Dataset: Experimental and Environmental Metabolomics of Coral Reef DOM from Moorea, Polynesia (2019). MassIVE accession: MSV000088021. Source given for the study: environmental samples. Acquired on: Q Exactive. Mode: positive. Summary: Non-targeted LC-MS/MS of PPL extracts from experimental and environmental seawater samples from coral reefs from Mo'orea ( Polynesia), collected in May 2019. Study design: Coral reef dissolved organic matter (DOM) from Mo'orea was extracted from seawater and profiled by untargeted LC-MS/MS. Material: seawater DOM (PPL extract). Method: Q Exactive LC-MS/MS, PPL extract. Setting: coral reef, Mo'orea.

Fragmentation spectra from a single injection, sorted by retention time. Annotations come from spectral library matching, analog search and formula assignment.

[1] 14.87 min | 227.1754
(83.086;4) [C6H11+];
(90.977;1);
(93.070;2);
(95.086;1);
(96.081;2);
(100.112;100) [C6H14N+];
(107.086;2);
(109.101;1);
(114.091;2);
(117.139;2);
(121.065;1);
(121.101;2);
(123.080;1);
(135.081;2);
(149.096;2);
(163.112;1);
(167.070;2);
(181.086;1);
(181.122;1);
(209.118;1);
(209.165;33) [C12H21N2O+ (loss of H2O)];
(227.176;59) [C12H23N2O2+ precursor]
What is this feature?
Ion formula C12H23N2O2+; adduct and structure open.

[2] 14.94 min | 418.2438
(80.948;5);
(83.049;3) [C5H7O+];
(101.060;21) [C5H9O2+];
(107.856;2);
(111.044;32) [C6H7O2+];
(129.055;45) [C6H9O3+];
(135.044;2);
(147.065;33) [C6H11O4+];
(183.102;23) [C10H15O3+];
(193.086;2);
(201.112;100) [C10H17O4+];
(225.209;2);
(255.159;5) [C14H23O4+];
(266.747;2);
(266.776;2);
(311.148;2);
(316.816;2);
(329.160;15);
(347.172;2);
(401.218;29) [C20H33O8+ (loss of NH3)]
Best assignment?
Tentative: (AA-BD)2 cylic (C20H32O8, [M+NH4]+), O=C1CCCCC(=O)OCCCCOC(=O)CCCCC(=O)OCCCCO1, or a close isomer.

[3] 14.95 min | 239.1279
(89.060;93) [C4H9O2+];
(93.070;20) [C7H9+];
(105.034;95) [C7H5O+];
(105.070;21) [C8H9+];
(107.086;23) [C8H11+];
(119.086;29) [C9H11+];
(121.101;25) [C9H13+];
(123.081;22) [C8H11O+];
(133.086;34) [C6H13O3+];
(133.101;35) [C10H13+];
(137.096;20) [C9H13O+];
(147.080;19) [C10H11O+ (loss of C3H8O3)];
(147.117;22) [C11H15+ (loss of C2H4O4)];
(161.096;29) [C11H13O+ (loss of C2H6O3)];
(163.075;100) [C10H11O2+ (loss of C3H8O2)];
(165.091;20) [C10H13O2+ (loss of C3H6O2)];
(175.112;33) [C12H15O+ (loss of CH2O2 + H2O)];
(179.107;33) [C11H15O2+ (loss of C2H4O2)];
(193.122;43) [C12H17O2+ (loss of CH2O2)];
(203.107;28) [C13H15O2+ (loss of 2 H2O)];
(221.116;53);
(239.128;43) [C13H19O4+ precursor]
Annotation?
C13H19O4+; most likely C13H18O4 as [M+H]+. No structure assigned.

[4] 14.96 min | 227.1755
(83.086;4);
(93.070;2);
(95.085;1);
(96.081;2);
(100.112;100) [C6H14N+];
(107.086;2);
(109.101;1);
(114.092;1);
(117.139;1);
(121.065;1);
(121.101;2);
(123.080;2);
(126.055;1);
(135.080;1);
(139.087;1);
(149.096;2);
(167.070;2);
(181.086;1);
(181.122;1);
(209.119;2);
(209.165;32) [C12H21N2O+ (loss of H2O)];
(227.176;59) [C12H23N2O2+ precursor]
Annotation?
Ion formula C12H23N2O2+; adduct and structure open.

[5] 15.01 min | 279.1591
(105.070;8) [C8H9+];
(107.086;7) [C8H11+];
(119.086;8) [C9H11+];
(121.102;7) [C9H13+];
(133.101;7) [C10H13+];
(145.101;10) [C11H13+];
(149.024;100) [C8H5O3+];
(159.116;9) [C12H15+];
(173.132;8) [C13H17+];
(187.112;8) [C13H15O+ (loss of C3H8O3)];
(191.107;8) [C12H15O2+ (loss of C4H8O2)];
(201.127;9) [C14H17O+ (loss of C2H6O3)];
(205.123;8) [C13H17O2+ (loss of C3H6O2)];
(215.108;10) [C14H15O2+ (loss of C2H8O2)];
(219.101;9) [C13H15O3+ (loss of C3H8O)];
(219.137;8);
(233.116;10);
(233.153;12) [C15H21O2+ (loss of CH2O2)];
(243.138;9) [C16H19O2+ (loss of 2 H2O)];
(261.110;8);
(261.148;16) [C16H21O3+ (loss of H2O)];
(279.162;12) [C16H23O4+ precursor]
Identity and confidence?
Ion formula C16H23O4+; adduct and structure open. Class: Benzene and substituted derivatives.
